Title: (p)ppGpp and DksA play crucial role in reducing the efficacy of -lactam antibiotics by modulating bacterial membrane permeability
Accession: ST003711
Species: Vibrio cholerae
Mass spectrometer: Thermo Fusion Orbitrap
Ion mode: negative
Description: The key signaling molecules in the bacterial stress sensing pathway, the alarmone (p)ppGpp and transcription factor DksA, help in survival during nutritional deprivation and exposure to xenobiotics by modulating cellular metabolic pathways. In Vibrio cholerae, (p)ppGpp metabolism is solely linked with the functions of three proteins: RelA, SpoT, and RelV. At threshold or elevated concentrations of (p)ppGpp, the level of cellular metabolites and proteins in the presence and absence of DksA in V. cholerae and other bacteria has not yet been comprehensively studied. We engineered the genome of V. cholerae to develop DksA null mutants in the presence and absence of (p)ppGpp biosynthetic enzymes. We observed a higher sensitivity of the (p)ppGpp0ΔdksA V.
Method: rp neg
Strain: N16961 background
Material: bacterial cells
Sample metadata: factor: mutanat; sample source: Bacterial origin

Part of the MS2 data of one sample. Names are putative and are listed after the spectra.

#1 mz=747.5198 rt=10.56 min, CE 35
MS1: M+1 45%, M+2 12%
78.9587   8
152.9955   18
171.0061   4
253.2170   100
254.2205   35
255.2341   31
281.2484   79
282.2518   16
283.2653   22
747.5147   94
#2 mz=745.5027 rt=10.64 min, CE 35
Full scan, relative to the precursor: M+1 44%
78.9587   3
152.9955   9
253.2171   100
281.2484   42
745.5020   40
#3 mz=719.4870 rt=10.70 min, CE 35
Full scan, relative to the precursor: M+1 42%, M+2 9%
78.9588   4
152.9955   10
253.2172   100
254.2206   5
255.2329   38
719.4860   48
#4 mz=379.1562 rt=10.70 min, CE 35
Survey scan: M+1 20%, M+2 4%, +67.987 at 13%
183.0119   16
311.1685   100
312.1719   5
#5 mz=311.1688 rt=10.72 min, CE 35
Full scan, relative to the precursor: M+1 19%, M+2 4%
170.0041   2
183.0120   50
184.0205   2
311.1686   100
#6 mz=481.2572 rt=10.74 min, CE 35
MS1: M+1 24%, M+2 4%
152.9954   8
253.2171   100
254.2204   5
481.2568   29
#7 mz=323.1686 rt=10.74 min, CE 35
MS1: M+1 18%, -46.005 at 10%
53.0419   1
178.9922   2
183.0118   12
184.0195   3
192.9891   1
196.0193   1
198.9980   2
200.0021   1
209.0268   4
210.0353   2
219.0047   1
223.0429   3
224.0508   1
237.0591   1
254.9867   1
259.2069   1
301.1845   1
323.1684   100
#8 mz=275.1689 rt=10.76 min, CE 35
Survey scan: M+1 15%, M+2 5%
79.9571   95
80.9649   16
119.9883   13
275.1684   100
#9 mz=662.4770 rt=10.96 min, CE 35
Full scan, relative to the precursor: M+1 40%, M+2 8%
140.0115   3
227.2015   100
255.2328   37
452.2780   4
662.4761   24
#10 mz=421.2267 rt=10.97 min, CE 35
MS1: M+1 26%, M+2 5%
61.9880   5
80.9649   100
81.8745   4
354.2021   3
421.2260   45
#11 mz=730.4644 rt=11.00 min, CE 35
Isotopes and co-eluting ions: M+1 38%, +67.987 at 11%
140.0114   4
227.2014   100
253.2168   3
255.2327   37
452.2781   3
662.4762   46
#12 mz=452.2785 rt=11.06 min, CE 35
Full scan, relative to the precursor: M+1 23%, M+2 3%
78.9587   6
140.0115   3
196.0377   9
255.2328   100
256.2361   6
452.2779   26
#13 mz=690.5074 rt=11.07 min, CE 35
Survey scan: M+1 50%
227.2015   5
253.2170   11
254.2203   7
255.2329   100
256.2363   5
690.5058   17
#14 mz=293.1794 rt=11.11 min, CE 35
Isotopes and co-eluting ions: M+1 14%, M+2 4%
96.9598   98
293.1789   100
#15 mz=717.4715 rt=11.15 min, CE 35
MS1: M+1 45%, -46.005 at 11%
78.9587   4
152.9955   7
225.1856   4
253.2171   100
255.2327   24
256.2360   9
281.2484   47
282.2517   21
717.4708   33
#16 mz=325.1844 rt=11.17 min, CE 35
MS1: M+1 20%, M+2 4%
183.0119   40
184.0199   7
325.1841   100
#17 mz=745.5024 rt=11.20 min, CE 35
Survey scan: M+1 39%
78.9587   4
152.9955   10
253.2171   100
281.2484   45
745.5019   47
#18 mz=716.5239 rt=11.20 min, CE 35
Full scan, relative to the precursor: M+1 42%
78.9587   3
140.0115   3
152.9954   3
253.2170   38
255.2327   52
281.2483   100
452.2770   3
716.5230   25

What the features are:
1 (747.5198): phosphatidylglycerol (or its isomer BMP); PG 16:1_18:0; C40H77O10P; [M-H]-. Double-bond positions are not determined.
Peak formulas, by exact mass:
- 78.9587 = O3P-
- 152.9955 = C3H6O5P-
- 171.0061 = C3H8O6P-
- 253.2170 = C16H29O2-
- 281.2484 = C18H33O2-
- 747.5147 = precursor
2 (745.5027): PG 16:1_18:1, C40H75O10P, [M-H]-; phosphatidylglycerol (or its isomer BMP) by its class-specific fragments. Chain lengths come from the fragments; sn-positions and double-bond positions are open.
Peak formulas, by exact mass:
- 152.9955 = C3H6O5P-
- 253.2171 = C16H29O2-
- 281.2484 = C18H33O2-
- 745.5020 = precursor
3 (719.4870): Level 3: PG 16:0_16:1 | C38H73O10P | [M-H]-. Chain lengths come from the fragments; sn-positions and double-bond positions are open.
Peak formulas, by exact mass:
- 152.9955 = C3H6O5P-
- 253.2172 = C16H29O2-
- 255.2329 = C16H31O2-
- 719.4860 = precursor
4 (379.1562): Likely formula C17H28O3S ([M-H+HCOONa]-, ion C18H28NaO5S-). Class: Benzene and substituted derivatives. This ion alone may not settle the call.
Peak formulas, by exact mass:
- 183.0119 = C8H7O3S-
- 311.1685 = C17H27O3S- (CHNaO2 lost)
5 (311.1688): The ion is C17H27O3S-. Class: Benzene and substituted derivatives.
Peak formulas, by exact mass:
- 183.0120 = C8H7O3S-
- 311.1686 = precursor
6 (481.2572): Lipid: LPG 16:1 (C22H43O9P, [M-H]-).
Peak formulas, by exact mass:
- 152.9954 = C3H6O5P-
- 253.2171 = C16H29O2-
- 481.2568 = precursor
7 (323.1686): The ion is C18H27O3S-. Class: Tetralins.
Peak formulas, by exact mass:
- 183.0118 = C8H7O3S-
- 184.0195 = C8H8O3S-•
- 209.0268 = C10H9O3S-
- 210.0353 = C10H10O3S-•
- 223.0429 = C11H11O3S-
- 237.0591 = C12H13O3S- (C6H14 lost)
- 259.2069 = C18H27O- (O2S lost)
- 323.1684 = precursor
8 (275.1689): Likely formula C14H28O3S ([M-H]-, ion C14H27O3S-). Class: Organic sulfonic acids and derivatives.
Peak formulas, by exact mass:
- 80.9649 = HO3S-
- 275.1684 = precursor
Possible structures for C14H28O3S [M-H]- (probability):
- tetradec-1-ene-1-sulfonic acid, CCCCCCCCCCCCC=CS(=O)(=O)O (44%)
- something else (56%)
9 (662.4770): [M-H]- of PE 14:0_16:0, C35H70NO8P (rule-based lipid annotation). Co-elutes with 11, which gives this ion as a fragment: possibly formed in the source.
Peak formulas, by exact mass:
- 227.2015 = C14H27O2-
- 255.2328 = C16H31O2-
- 662.4761 = precursor
10 (421.2267): Likely formula C20H38O7S ([M-H]-, ion C20H37O7S-). Class: Fatty Acyls.
Peak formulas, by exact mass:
- 80.9649 = HO3S-
- 421.2260 = precursor
Possible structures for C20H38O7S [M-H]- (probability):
- Docusate, CCCCC(CC)COC(=O)CC(C(=O)OCC(CC)CCCC)S(=O)(=O)O (47%)
- 1,4-dioctoxy-1,4-dioxobutane-2-sulfonic acid, CCCCCCCCOC(=O)CC(C(=O)OCCCCCCCC)S(=O)(=O)O (11%)
- 1,4-di(octan-3-yloxy)-1,4-dioxobutane-2-sulfonic acid, CCCCCC(CC)OC(=O)CC(C(=O)OC(CC)CCCCC)S(=O)(=O)O (3%)
- something else (39%)
11 (730.4644): [M-H+HCOONa]- of PE 30:0, C35H70NO8P. This ion alone may not settle the call.
Peak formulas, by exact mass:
- 227.2014 = C14H27O2-
- 255.2327 = C16H31O2-
- 662.4762 = C35H69NO8P- (CHNaO2 lost)
12 (452.2785): Level 3: LPE 16:0 | C21H44NO7P | [M-H]-. Branching and the place of the chain on the backbone are not determined.
Peak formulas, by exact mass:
- 78.9587 = O3P-
- 196.0377 = C5H11NO5P-
- 255.2328 = C16H31O2-
- 452.2779 = precursor
13 (690.5074): Lipid: PE 16:0_16:0 (C37H74NO8P, [M-H]-). The spectrum gives chain length, not branching or attachment site.
Peak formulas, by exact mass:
- 227.2015 = C14H27O2-
- 253.2170 = C16H29O2-
- 255.2329 = C16H31O2-
- 690.5058 = precursor
14 (293.1794): Likely formula C14H30O4S ([M-H]-, ion C14H29O4S-). Class: Organic sulfuric acids and derivatives.
Peak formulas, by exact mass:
- 96.9598 = HO4S-
- 293.1789 = precursor
Possible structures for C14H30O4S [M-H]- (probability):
- Myristyl sulfate, CCCCCCCCCCCCCCOS(=O)(=O)O (30%)
- sodium-tetradecyl-sulfate, CCCCC(CC)CCC(CC(C)C)OS(=O)(=O)O (14%)
- something else (56%)
15 (717.4715): Fragments are those of a phosphatidylglycerol (or its isomer BMP). Mass fits PG 16:1_16:1, C38H71O10P, as [M-H]-.
Peak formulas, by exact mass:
- 152.9955 = C3H6O5P-
- 253.2171 = C16H29O2-
- 255.2327 = C16H31O2-
- 281.2484 = C18H33O2-
- 717.4708 = precursor
16 (325.1844): The ion is C18H29O3S-. Class: Benzene and substituted derivatives.
Peak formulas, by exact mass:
- 183.0119 = C8H7O3S-
- 184.0199 = C8H8O3S-•
- 325.1841 = precursor
17 (745.5024): Level 3: PG 16:1_18:1 | C40H75O10P | [M-H]-.
Peak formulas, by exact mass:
- 78.9587 = O3P-
- 152.9955 = C3H6O5P-
- 253.2171 = C16H29O2-
- 281.2484 = C18H33O2-
- 745.5019 = precursor
18 (716.5239): PE 16:0_18:1, C39H76NO8P, [M-H]-; phosphatidylethanolamine by its class-specific fragments.
Peak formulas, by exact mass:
- 253.2170 = C16H29O2-
- 255.2327 = C16H31O2-
- 281.2483 = C18H33O2-
- 716.5230 = precursor
